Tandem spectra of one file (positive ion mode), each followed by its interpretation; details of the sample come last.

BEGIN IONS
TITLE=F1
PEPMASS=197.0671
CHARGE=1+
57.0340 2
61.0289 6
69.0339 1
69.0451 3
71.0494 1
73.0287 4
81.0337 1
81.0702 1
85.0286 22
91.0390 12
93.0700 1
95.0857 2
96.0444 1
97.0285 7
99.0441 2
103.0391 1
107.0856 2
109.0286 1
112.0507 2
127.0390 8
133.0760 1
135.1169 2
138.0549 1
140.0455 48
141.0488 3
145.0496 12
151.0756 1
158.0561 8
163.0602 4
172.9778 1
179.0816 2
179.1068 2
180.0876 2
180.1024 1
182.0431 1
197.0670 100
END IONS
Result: C7H9N4O3+ fits the precursor and fragments; [M+H]+ of C7H8N4O3. Structure not assigned. It comes off at 0.8 min.
Assigned peaks: 61.0289 C2H5O2+ (loss of C5H4N4O); 69.0451 C3H5N2+ (loss of C4H4N2O3); 73.0287 C3H5O2+ (loss of C4H4N4O); 85.0286 C4H5O2+ (loss of C3H4N4O); 91.0390 C3H7O3+ (loss of C4H2N4); 97.0285 C5H5O2+ (loss of C2H4N4O); 99.0441 C5H7O2+ (loss of C2H2N4O); 112.0507 C4H6N3O+ (loss of C3H3NO2); 140.0455 C5H6N3O2+ (loss of C2H3NO); 158.0561 C5H8N3O3+ (loss of C2HN); 197.0670 C7H9N4O3+ (precursor)

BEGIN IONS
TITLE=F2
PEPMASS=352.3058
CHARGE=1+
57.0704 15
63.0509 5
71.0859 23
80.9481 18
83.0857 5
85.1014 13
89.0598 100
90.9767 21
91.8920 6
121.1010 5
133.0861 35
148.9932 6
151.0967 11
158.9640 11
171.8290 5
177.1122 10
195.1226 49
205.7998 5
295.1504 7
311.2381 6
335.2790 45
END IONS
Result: Likely formula C18H38O5 ([M+NH4]+, ion C18H42NO5+). Likely class: Organooxygen compounds. It comes off at 5.2 min.
Assigned peaks: 57.0704 C4H9+; 71.0859 C5H11+; 83.0857 C6H11+; 85.1014 C6H13+; 121.1010 C9H13+; 151.0967 C6H15O4+; 195.1226 C8H19O5+ (loss of C10H23N); 335.2790 C18H39O5+ (loss of NH3)
Possible structures for C18H38O5 [M+NH4]+ (probability): 2-[2-[2-(2-decoxyethoxy)ethoxy]ethoxy]ethanol, CCCCCCCCCCOCCOCCOCCOCCO: 37%; 2-[2-[2-[2-(8-methylnonoxy)ethoxy]ethoxy]ethoxy]ethanol, CC(C)CCCCCCCOCCOCCOCCOCCO: 5%; something else: 58%

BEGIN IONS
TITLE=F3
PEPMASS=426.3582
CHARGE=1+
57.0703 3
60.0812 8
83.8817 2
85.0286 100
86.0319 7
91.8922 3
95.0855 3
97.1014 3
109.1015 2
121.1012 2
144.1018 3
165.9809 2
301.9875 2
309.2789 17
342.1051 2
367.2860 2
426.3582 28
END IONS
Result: Fragments are those of a acylcarnitine. Mass fits CAR 18:1, C25H47NO4, as [M+H]+. It comes off at 5.4 min.
Assigned peaks: 60.0812 C3H10N+; 85.0286 C4H5O2+; 309.2789 C20H37O2+ (loss of C5H11NO2); 426.3582 C25H48NO4+ (precursor)

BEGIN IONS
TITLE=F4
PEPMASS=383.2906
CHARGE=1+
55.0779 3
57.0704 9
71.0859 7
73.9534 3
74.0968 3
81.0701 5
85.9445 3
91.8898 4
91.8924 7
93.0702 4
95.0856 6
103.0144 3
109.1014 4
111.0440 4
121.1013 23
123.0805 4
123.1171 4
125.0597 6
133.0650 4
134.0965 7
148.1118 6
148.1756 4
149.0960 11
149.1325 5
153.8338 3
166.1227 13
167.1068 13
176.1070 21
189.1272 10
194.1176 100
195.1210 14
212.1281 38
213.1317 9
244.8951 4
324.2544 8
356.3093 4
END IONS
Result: Level 3: related to the [M+NH4]+ ion of a known compound, CC(=O)OCCc1ccc(OCC(O)CNC(C)(C)C)cc1, with +C4H8 (+56.0626 Da). 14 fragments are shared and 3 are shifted. Formula C21H35NO4, [M+NH4]+. Treat the relationship as a lead only. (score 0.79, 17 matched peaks). It comes off at 6.1 min.
Assigned peaks: 57.0704 C4H9+; 81.0701 C6H9+; 93.0702 C7H9+; 95.0856 C7H11+; 111.0440 C6H7O2+; 121.1013 C9H13+; 123.1171 C9H15+; 125.0597 C7H9O2+; 134.0965 C9H12N+; 148.1118 C10H14N+; 149.0960 C10H13O+; 149.1325 C11H17+; 166.1227 C10H16NO+; 167.1068 C10H15O2+; 176.1070 C11H14NO+; 194.1176 C11H16NO2+ (loss of C10H23NO2); 212.1281 C11H18NO3+ (loss of C10H21NO); 324.2544 C19H34NO3+ (loss of C2H5NO)

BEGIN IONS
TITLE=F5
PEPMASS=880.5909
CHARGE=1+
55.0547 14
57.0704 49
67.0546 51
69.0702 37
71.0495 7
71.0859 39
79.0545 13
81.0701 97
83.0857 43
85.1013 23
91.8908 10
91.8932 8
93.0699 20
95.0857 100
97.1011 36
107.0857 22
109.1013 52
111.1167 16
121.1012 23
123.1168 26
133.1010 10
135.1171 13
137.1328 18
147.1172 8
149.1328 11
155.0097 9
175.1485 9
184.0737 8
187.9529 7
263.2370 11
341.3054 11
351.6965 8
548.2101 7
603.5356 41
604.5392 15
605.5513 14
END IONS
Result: [M+NH4]+ of PI 36:2, C45H83O13P (rule-based lipid annotation). It comes off at 8.2 min.
Assigned peaks: 55.0547 C4H7+; 57.0704 C4H9+; 67.0546 C5H7+; 69.0702 C5H9+; 71.0495 C4H7O+; 71.0859 C5H11+; 79.0545 C6H7+; 81.0701 C6H9+; 83.0857 C6H11+; 85.1013 C6H13+; 93.0699 C7H9+; 95.0857 C7H11+; 97.1011 C7H13+; 107.0857 C8H11+; 109.1013 C8H13+; 111.1167 C8H15+; 121.1012 C9H13+; 123.1168 C9H15+; 133.1010 C10H13+; 135.1171 C10H15+; 137.1328 C10H17+; 147.1172 C11H15+; 149.1328 C11H17+; 155.0097 C3H8O5P+; 175.1485 C13H19+; 263.2370 C18H31O+; 341.3054 C21H41O3+; 603.5356 C39H71O4+; 605.5513 C39H73O4+

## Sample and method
Source: Homo sapiens
MS platform: Q Exactive
Sample: material: human milk
